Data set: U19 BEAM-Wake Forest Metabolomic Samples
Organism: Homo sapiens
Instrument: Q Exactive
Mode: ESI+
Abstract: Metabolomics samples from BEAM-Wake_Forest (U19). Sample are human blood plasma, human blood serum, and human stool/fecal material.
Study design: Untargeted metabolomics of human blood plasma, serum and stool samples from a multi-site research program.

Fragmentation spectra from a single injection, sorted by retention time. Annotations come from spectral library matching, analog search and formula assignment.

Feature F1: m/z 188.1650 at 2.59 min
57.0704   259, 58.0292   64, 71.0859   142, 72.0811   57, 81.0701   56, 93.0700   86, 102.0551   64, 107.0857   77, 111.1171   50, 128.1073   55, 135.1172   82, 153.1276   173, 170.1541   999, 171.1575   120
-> The ion is C10H22NO2+. (p = 1.00).
Peak formulas, by exact mass: 170.1541: C10H20NO+ (loss of H2O); 153.1276: C10H17O+ (loss of H2O + NH3); 135.1172: C10H15+ (loss of 2 H2O + NH3); 111.1171: C8H15+ (loss of C2H7NO2); 107.0857: C8H11+ (loss of C2H11NO2); 93.0700: C7H9+ (loss of C3H13NO2); 81.0701: C6H9+; 71.0859: C5H11+; 57.0704: C4H9+

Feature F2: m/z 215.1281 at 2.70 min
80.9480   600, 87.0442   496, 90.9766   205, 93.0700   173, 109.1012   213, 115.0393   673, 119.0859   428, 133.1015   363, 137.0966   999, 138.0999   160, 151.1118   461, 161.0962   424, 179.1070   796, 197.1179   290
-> The ion is C11H19O4+. (p = 0.99).
Peak formulas, by exact mass: 197.1179: C11H17O3+ (loss of H2O); 179.1070: C11H15O2+ (loss of 2 H2O); 161.0962: C11H13O+ (loss of 3 H2O); 151.1118: C10H15O+ (loss of CH2O2 + H2O); 137.0966: C9H13O+ (loss of C2H6O3); 133.1015: C10H13+ (loss of CH6O4); 119.0859: C9H11+ (loss of C2H8O4); 115.0393: C5H7O3+; 109.1012: C8H13+; 93.0700: C7H9+; 87.0442: C4H7O2+

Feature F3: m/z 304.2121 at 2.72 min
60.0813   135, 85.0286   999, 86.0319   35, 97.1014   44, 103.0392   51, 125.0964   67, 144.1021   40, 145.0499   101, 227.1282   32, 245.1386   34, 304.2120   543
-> [M+H]+ of CAR 8:0;O, C15H29NO5 (rule-based lipid annotation).
Peak formulas, by exact mass: 304.2120: C15H30NO5+ precursor; 145.0499: C6H9O4+; 144.1021: C7H14NO2+; 125.0964: C8H13O+; 103.0392: C4H7O3+; 97.1014: C7H13+; 85.0286: C4H5O2+; 60.0813: C3H10N+

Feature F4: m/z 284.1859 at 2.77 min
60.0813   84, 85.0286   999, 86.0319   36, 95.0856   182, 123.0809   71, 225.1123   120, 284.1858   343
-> CAR 8:2, C15H25NO4, [M+H]+; acylcarnitine by its class-specific fragments.
Peak formulas, by exact mass: 284.1858: C15H26NO4+ precursor; 225.1123: C12H17O4+ (loss of C3H9N); 123.0809: C8H11O+; 95.0856: C7H11+; 85.0286: C4H5O2+; 60.0813: C3H10N+

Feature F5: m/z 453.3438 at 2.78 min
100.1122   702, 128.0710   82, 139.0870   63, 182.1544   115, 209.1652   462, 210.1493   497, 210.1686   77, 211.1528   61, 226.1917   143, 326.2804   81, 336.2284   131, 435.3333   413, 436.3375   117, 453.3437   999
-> The ion is C24H45N4O4+. Likely class: Lactams. (p = 1.00).
Peak formulas, by exact mass: 453.3437: C24H45N4O4+ precursor; 435.3333: C24H43N4O3+ (loss of H2O); 336.2284: C18H30N3O3+; 326.2804: C18H36N3O2+; 226.1917: C12H24N3O+; 210.1493: C12H20NO2+; 209.1652: C12H21N2O+; 182.1544: C11H20NO+; 139.0870: C7H11N2O+; 128.0710: C6H10NO2+; 100.1122: C6H14N+

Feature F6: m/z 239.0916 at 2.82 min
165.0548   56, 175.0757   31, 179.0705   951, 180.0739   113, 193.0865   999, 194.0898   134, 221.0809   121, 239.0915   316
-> Ion C12H15O5+, likely [M+H]+ of C12H14O5; structure open. (p = 0.79).
Candidates for C12H14O5 [M+H]+, with the chance of each: 3-carboxy-4-methyl-5-propylene-2-furanpropanoic acid, CC=Cc1oc(CCC(=O)O)c(C(=O)O)c1C: 40%; 3,4-dimethyl-5-carboxyethyl-2-furanacrylic acid, Cc1c(C=CC(=O)O)oc(CCC(=O)O)c1C: 5%; other: 55%
Peak formulas, by exact mass: 239.0915: C12H15O5+ precursor; 221.0809: C12H13O4+ (loss of H2O); 193.0865: C11H13O3+ (loss of CH2O2); 179.0705: C10H11O3+ (loss of C2H4O2); 165.0548: C9H9O3+ (loss of C3H6O2)

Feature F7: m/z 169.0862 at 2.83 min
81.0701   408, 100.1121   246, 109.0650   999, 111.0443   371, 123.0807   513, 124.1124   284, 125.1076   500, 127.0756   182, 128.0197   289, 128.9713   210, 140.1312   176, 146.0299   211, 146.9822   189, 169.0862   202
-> Ion C9H13O3+, likely [M+H]+ of C9H12O3; structure open. (p = 0.92).
Candidates for C9H12O3 [M+H]+, with the chance of each: 3,5-dimethyl-5-(2-oxopropyl)furan-2-one, CC(=O)CC1(C)C=C(C)C(=O)O1: 10%; 3-methyl-2-(3-oxobutyl)-2H-furan-5-one, CC(=O)CCC1OC(=O)C=C1C: 9%; CC(=O)CCC1=C(C)COC1=O (in silico): 6%; other: 75%
Peak formulas, by exact mass: 169.0862: C9H13O3+ precursor; 127.0756: C7H11O2+ (loss of C2H2O); 123.0807: C8H11O+ (loss of CH2O2); 111.0443: C6H7O2+ (loss of C3H6O); 109.0650: C7H9O+ (loss of C2H4O2); 81.0701: C6H9+ (loss of C3H4O3)

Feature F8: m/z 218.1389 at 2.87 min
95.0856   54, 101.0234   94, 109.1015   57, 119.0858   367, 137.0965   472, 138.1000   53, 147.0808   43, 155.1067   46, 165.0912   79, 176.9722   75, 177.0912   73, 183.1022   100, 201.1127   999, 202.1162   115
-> The ion is C10H20NO4+. (p = 1.00).
Peak formulas, by exact mass: 201.1127: C10H17O4+ (loss of NH3); 183.1022: C10H15O3+ (loss of H2O + NH3); 165.0912: C10H13O2+ (loss of 2 H2O + NH3); 155.1067: C9H15O2+ (loss of CH5NO2); 147.0808: C10H11O+ (loss of H9NO3); 137.0965: C9H13O+ (loss of CH7NO3); 119.0858: C9H11+ (loss of CH9NO4); 109.1015: C8H13+; 101.0234: C4H5O3+; 95.0856: C7H11+

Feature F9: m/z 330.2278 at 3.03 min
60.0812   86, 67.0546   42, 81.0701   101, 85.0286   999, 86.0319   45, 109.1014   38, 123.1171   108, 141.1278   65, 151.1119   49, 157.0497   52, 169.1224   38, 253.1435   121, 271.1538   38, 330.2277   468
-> acylcarnitine; CAR 10:1;O; C17H31NO5; [M+H]+.
Peak formulas, by exact mass: 330.2277: C17H32NO5+ precursor; 253.1435: C14H21O4+ (loss of C3H11NO); 157.0497: C7H9O4+; 151.1119: C10H15O+; 141.1278: C9H17O+; 123.1171: C9H15+; 85.0286: C4H5O2+; 81.0701: C6H9+; 67.0546: C5H7+; 60.0812: C3H10N+

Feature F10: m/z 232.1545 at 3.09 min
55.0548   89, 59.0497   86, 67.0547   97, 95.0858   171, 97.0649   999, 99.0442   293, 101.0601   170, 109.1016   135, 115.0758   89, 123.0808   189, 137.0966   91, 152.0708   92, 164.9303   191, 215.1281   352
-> The ion is C11H22NO4+. (p = 1.00).
Peak formulas, by exact mass: 215.1281: C11H19O4+ (loss of NH3); 152.0708: C8H10NO2+ (loss of C3H12O2); 137.0966: C9H13O+ (loss of C2H9NO3); 123.0808: C8H11O+; 115.0758: C6H11O2+; 109.1016: C8H13+; 101.0601: C5H9O2+; 99.0442: C5H7O2+; 97.0649: C6H9O+; 95.0858: C7H11+; 67.0547: C5H7+; 59.0497: C3H7O+; 55.0548: C4H7+

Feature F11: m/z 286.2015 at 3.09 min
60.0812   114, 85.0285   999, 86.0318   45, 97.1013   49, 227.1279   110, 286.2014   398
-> The ion is C15H28NO4+. Likely class: Fatty Acyls. (p = 1.00).
Peak formulas, by exact mass: 286.2014: C15H28NO4+ precursor; 227.1279: C12H19O4+ (loss of C3H9N); 97.1013: C7H13+; 85.0285: C4H5O2+; 60.0812: C3H10N+

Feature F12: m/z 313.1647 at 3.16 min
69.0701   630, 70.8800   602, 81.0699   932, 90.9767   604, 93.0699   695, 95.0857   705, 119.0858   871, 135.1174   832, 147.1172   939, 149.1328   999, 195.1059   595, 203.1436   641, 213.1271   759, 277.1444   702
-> The ion is C16H25O6+. (p = 0.94).
Peak formulas, by exact mass: 277.1444: C16H21O4+ (loss of 2 H2O); 213.1271: C15H17O+; 203.1436: C14H19O+; 149.1328: C11H17+; 147.1172: C11H15+; 135.1174: C10H15+; 119.0858: C9H11+; 95.0857: C7H11+; 93.0699: C7H9+; 81.0699: C6H9+; 69.0701: C5H9+

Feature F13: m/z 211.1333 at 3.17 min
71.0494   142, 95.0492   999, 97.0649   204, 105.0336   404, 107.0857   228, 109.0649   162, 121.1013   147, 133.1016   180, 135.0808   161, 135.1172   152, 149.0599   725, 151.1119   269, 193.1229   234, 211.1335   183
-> The ion is C12H19O3+. (p = 1.00).
Peak formulas, by exact mass: 211.1335: C12H19O3+ precursor; 193.1229: C12H17O2+ (loss of H2O); 151.1119: C10H15O+ (loss of C2H4O2); 149.0599: C9H9O2+ (loss of C3H10O); 135.1172: C10H15+ (loss of C2H4O3); 135.0808: C9H11O+ (loss of C3H8O2); 133.1016: C10H13+ (loss of C2H6O3); 121.1013: C9H13+ (loss of C3H6O3); 109.0649: C7H9O+; 107.0857: C8H11+; 105.0336: C7H5O+; 97.0649: C6H9O+; 95.0492: C6H7O+; 71.0494: C4H7O+

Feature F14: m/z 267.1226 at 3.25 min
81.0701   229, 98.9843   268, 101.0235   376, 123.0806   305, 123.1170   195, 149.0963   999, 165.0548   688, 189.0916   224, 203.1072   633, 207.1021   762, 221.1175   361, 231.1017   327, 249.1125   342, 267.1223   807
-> Ion formula probably C14H19O5+. (p = 0.79).
Peak formulas, by exact mass: 267.1223: C14H19O5+ precursor; 249.1125: C14H17O4+ (loss of H2O); 231.1017: C14H15O3+ (loss of 2 H2O); 221.1175: C13H17O3+ (loss of CH2O2); 207.1021: C12H15O3+ (loss of C2H4O2); 203.1072: C13H15O2+ (loss of CH2O2 + H2O); 189.0916: C12H13O2+ (loss of C2H6O3); 165.0548: C9H9O3+; 149.0963: C10H13O+; 123.1170: C9H15+; 123.0806: C8H11O+; 101.0235: C4H5O3+; 81.0701: C6H9+

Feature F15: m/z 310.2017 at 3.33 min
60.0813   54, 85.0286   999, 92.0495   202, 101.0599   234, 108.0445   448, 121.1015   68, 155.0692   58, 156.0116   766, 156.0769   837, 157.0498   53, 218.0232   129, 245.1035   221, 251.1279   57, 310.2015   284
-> acylcarnitine; CAR 10:3; C17H27NO4; [M+H]+.
Peak formulas, by exact mass: 310.2015: C17H28NO4+ precursor; 251.1279: C14H19O4+ (loss of C3H9N); 157.0498: C7H9O4+; 121.1015: C9H13+; 108.0445: C6H6NO+; 101.0599: C5H9O2+; 92.0495: C6H6N+; 85.0286: C4H5O2+; 60.0813: C3H10N+

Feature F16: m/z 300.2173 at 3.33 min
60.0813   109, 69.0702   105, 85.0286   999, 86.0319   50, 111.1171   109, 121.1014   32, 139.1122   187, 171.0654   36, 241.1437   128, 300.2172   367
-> CAR 9:1, C16H29NO4, [M+H]+; acylcarnitine by its class-specific fragments.
Peak formulas, by exact mass: 300.2172: C16H30NO4+ precursor; 241.1437: C13H21O4+ (loss of C3H9N); 139.1122: C9H15O+; 111.1171: C8H15+; 85.0286: C4H5O2+; 69.0702: C5H9+; 60.0813: C3H10N+

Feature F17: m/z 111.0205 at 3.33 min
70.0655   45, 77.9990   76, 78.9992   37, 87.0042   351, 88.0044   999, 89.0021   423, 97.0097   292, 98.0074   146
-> No confident match or formula.

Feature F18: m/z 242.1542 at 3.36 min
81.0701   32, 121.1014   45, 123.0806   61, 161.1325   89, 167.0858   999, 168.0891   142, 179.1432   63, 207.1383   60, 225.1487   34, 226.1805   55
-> The ion is C16H20NO+. Likely class: Benzene and substituted derivatives. (p = 1.00).
Peak formulas, by exact mass: 167.0858: C13H11+ (loss of C3H9NO); 161.1325: C12H17+ (loss of C4H3NO); 123.0806: C8H11O+; 121.1014: C9H13+

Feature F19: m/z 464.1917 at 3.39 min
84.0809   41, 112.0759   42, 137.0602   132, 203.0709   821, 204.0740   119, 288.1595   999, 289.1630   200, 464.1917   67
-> Ion C23H30NO9+, likely [M+H]+ of C23H29NO9; structure open. (p = 0.98).
Candidates for C23H29NO9 [M+H]+, with the chance of each: COc1cc(C=CC=CC(=O)N2CCCCC2)ccc1OC1OC(C(=O)O)C(O)C(O)C1O (in silico): 21%; COc1ccc(C=CC=CC(=O)N2CCCCC2)cc1OC1OC(C(=O)O)C(O)C(O)C1O (in silico): 3%; other: 76%
Peak formulas, by exact mass: 464.1917: C23H30NO9+ precursor; 288.1595: C17H22NO3+; 203.0709: C12H11O3+; 137.0602: C8H9O2+; 112.0759: C6H10NO+; 84.0809: C5H10N+

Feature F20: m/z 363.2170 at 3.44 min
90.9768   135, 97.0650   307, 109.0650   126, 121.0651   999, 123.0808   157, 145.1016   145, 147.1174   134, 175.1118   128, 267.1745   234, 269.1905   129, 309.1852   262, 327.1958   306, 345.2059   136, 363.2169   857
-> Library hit: Hydrocortisone; C21H30O5; [M+H]+; CC12CCC(=O)C=C1CCC1C2C(O)CC2(C)C1CCC2(O)C(=O)CO. Class: Lipids and lipid-like molecules > Steroids and steroid derivatives.
Peak formulas, by exact mass: 363.2169: C21H31O5+ precursor; 345.2059: C21H29O4+ (loss of H2O); 327.1958: C21H27O3+ (loss of 2 H2O); 309.1852: C21H25O2+ (loss of 3 H2O); 269.1905: C19H25O+ (loss of C2H6O4); 267.1745: C19H23O+ (loss of C2H8O4); 175.1118: C12H15O+; 147.1174: C11H15+; 145.1016: C11H13+; 123.0808: C8H11O+; 121.0651: C8H9O+; 109.0650: C7H9O+; 97.0650: C6H9O+

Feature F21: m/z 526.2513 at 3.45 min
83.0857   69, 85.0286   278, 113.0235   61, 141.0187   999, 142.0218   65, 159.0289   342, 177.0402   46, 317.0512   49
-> Ion C22H40NO13+, likely [M+NH4]+ of C22H36O13; structure open. (p = 0.95).
Peak formulas, by exact mass: 177.0402: C6H9O6+; 159.0289: C6H7O5+; 141.0187: C6H5O4+; 113.0235: C5H5O3+; 85.0286: C4H5O2+; 83.0857: C6H11+

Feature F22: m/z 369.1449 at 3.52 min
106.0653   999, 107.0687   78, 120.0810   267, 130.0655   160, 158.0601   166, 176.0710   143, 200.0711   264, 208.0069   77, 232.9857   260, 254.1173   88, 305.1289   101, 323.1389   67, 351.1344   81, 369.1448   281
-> Ion C20H21N2O5+, likely [M+H]+ of C20H20N2O5; structure open. Likely class: Carboxylic acids and derivatives. (p = 0.97).
Candidates for C20H20N2O5 [M+H]+, with the chance of each: O=C(O)CC(N=Cc1ccccc1)C(=O)NC(Cc1ccccc1)C(=O)O (in silico): 13%; O=C(O)CC1NC(c2ccccc2)N(C(Cc2ccccc2)C(=O)O)C1=O (in silico): 5%; other: 82%
Peak formulas, by exact mass: 369.1448: C20H21N2O5+ precursor; 351.1344: C20H19N2O4+ (loss of H2O); 323.1389: C19H19N2O3+ (loss of CH2O2); 305.1289: C19H17N2O2+ (loss of CH2O2 + H2O); 254.1173: C16H16NO2+; 200.0711: C12H10NO2+; 176.0710: C10H10NO2+; 158.0601: C10H8NO+; 130.0655: C9H8N+; 120.0810: C8H10N+; 106.0653: C7H8N+

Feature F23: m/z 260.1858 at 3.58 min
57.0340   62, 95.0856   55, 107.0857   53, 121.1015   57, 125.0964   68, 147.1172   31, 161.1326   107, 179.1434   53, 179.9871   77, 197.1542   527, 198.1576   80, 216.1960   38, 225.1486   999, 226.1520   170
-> Ion C13H26NO4+, likely [M+NH4]+ of C13H22O4; structure open. (p = 0.96).
Peak formulas, by exact mass: 225.1486: C13H21O3+ (loss of H2O + NH3); 197.1542: C12H21O2+ (loss of CH5NO2); 179.1434: C12H19O+ (loss of CH7NO3); 161.1326: C12H17+ (loss of CH9NO4); 125.0964: C8H13O+; 121.1015: C9H13+; 107.0857: C8H11+; 95.0856: C7H11+; 57.0340: C3H5O+

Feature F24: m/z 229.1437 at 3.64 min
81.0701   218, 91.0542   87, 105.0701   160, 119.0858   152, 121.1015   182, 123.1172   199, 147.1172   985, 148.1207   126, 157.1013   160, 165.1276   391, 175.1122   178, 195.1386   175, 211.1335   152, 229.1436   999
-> Level 3: C12H20O4 | [M+H]+ | FA 12:2;O2 or isomer.
Peak formulas, by exact mass: 229.1436: C12H21O4+ precursor; 175.1122: C12H15O+ (loss of 3 H2O); 165.1276: C11H17O+ (loss of CH2O2 + H2O); 157.1013: C12H13+ (loss of H8O4); 147.1172: C11H15+ (loss of CH6O4); 123.1172: C9H15+; 121.1015: C9H13+; 119.0858: C9H11+; 105.0701: C8H9+; 91.0542: C7H7+; 81.0701: C6H9+

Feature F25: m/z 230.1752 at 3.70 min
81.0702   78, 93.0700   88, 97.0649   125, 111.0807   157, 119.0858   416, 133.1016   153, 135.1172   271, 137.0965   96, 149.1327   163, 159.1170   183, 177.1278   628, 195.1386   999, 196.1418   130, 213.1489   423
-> The ion is C12H24NO3+. (p = 1.00).
Peak formulas, by exact mass: 213.1489: C12H21O3+ (loss of NH3); 195.1386: C12H19O2+ (loss of H2O + NH3); 177.1278: C12H17O+ (loss of 2 H2O + NH3); 159.1170: C12H15+ (loss of H9NO3); 149.1327: C11H17+ (loss of CH7NO3); 137.0965: C9H13O+ (loss of C3H11NO2); 135.1172: C10H15+ (loss of C2H9NO3); 133.1016: C10H13+ (loss of C2H11NO3); 119.0858: C9H11+; 111.0807: C7H11O+; 97.0649: C6H9O+; 93.0700: C7H9+; 81.0702: C6H9+

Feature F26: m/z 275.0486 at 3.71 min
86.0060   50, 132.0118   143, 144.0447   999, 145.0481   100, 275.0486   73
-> Ion C13H11N2O3S+, likely [M+H]+ of C13H10N2O3S; structure open. (p = 0.98).
Candidates for C13H10N2O3S [M+H]+, with the chance of each: Indolokine A4, O=C(C1=NC(C(=O)O)CS1)c1c[nH]c2ccccc12: 49%; other: 51%
Peak formulas, by exact mass: 275.0486: C13H11N2O3S+ precursor; 144.0447: C9H6NO+; 132.0118: C4H6NO2S+; 86.0060: C3H4NS+

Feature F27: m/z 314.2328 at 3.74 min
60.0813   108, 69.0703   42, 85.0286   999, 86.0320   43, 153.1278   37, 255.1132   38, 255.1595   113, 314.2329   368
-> Level 3: CAR 10:1 | C17H31NO4 | [M+H]+.
Peak formulas, by exact mass: 314.2329: C17H32NO4+ precursor; 255.1595: C14H23O4+ (loss of C3H9N); 85.0286: C4H5O2+; 69.0703: C5H9+; 60.0813: C3H10N+

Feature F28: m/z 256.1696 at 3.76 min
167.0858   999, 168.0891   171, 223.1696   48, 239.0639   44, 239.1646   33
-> The ion is C17H22NO+. (p = 1.00).
Peak formulas, by exact mass: 167.0858: C13H11+ (loss of C4H11NO)

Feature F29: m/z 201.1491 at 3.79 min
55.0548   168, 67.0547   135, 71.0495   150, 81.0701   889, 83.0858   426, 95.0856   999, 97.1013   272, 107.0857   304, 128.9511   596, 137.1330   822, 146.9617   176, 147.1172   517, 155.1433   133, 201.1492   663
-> Level 3: related to the [M+H-H2O]+ ion of Brassylic acid, O=C(O)CCCCCCCCCCCC(=O)O, with -C2H2 (-26.0157 Da). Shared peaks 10, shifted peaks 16. That gives C11H21O3+. The formula is firmer than the structure.
Peak formulas, by exact mass: 201.1492: C11H21O3+ precursor; 155.1433: C10H19O+ (loss of CH2O2); 147.1172: C11H15+ (loss of 3 H2O); 137.1330: C10H17+ (loss of CH2O2 + H2O); 107.0857: C8H11+ (loss of C3H10O3); 97.1013: C7H13+; 95.0856: C7H11+; 83.0858: C6H11+; 81.0701: C6H9+; 71.0495: C4H7O+; 67.0547: C5H7+; 55.0548: C4H7+

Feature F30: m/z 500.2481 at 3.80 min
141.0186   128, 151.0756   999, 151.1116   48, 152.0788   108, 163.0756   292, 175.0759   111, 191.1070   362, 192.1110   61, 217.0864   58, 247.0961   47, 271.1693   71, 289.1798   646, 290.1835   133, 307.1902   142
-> Ion C24H38NO10+, likely [M+NH4]+ of C24H34O10; structure open. (p = 0.97).
Peak formulas, by exact mass: 307.1902: C18H27O4+; 289.1798: C18H25O3+; 271.1693: C18H23O2+; 247.0961: C14H15O4+; 217.0864: C13H13O3+; 191.1070: C12H15O2+; 175.0759: C11H11O2+; 163.0756: C10H11O2+; 151.1116: C10H15O+; 151.0756: C9H11O2+; 141.0186: C6H5O4+

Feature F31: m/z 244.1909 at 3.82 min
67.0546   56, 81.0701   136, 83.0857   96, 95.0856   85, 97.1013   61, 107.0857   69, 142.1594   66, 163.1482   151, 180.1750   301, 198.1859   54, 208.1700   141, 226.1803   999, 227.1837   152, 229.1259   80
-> Ion C13H26NO3+, likely [M+H]+ of C13H25NO3; structure open. Likely class: Fatty Acyls. (p = 0.97).
Candidates for C13H25NO3 [M+H]+, with the chance of each: 13-amino-13-oxotridecanoic acid, NC(=O)CCCCCCCCCCCC(=O)O (in silico): 21%; other: 79%
Peak formulas, by exact mass: 226.1803: C13H24NO2+ (loss of H2O); 208.1700: C13H22NO+ (loss of 2 H2O); 198.1859: C12H24NO+ (loss of CH2O2); 180.1750: C12H22N+ (loss of CH2O2 + H2O); 163.1482: C12H19+ (loss of CH7NO3); 142.1594: C9H20N+; 107.0857: C8H11+; 97.1013: C7H13+; 95.0856: C7H11+; 83.0857: C6H11+; 81.0701: C6H9+; 67.0546: C5H7+

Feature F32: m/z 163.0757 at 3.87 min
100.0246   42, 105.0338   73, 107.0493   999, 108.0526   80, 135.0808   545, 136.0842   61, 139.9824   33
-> The ion is C10H11O2+. (p = 1.00).
Peak formulas, by exact mass: 135.0808: C9H11O+ (loss of CO); 107.0493: C7H7O+ (loss of C3H4O); 105.0338: C7H5O+ (loss of C3H6O)

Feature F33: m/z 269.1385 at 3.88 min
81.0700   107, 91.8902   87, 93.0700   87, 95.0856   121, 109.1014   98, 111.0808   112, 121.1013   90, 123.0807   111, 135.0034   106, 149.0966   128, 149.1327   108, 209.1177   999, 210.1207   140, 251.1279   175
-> The ion is C14H21O5+. (p = 0.97).
Peak formulas, by exact mass: 251.1279: C14H19O4+ (loss of H2O); 209.1177: C12H17O3+ (loss of C2H4O2); 149.1327: C11H17+; 149.0966: C10H13O+; 123.0807: C8H11O+; 121.1013: C9H13+; 111.0808: C7H11O+; 109.1014: C8H13+; 95.0856: C7H11+; 93.0700: C7H9+; 81.0700: C6H9+
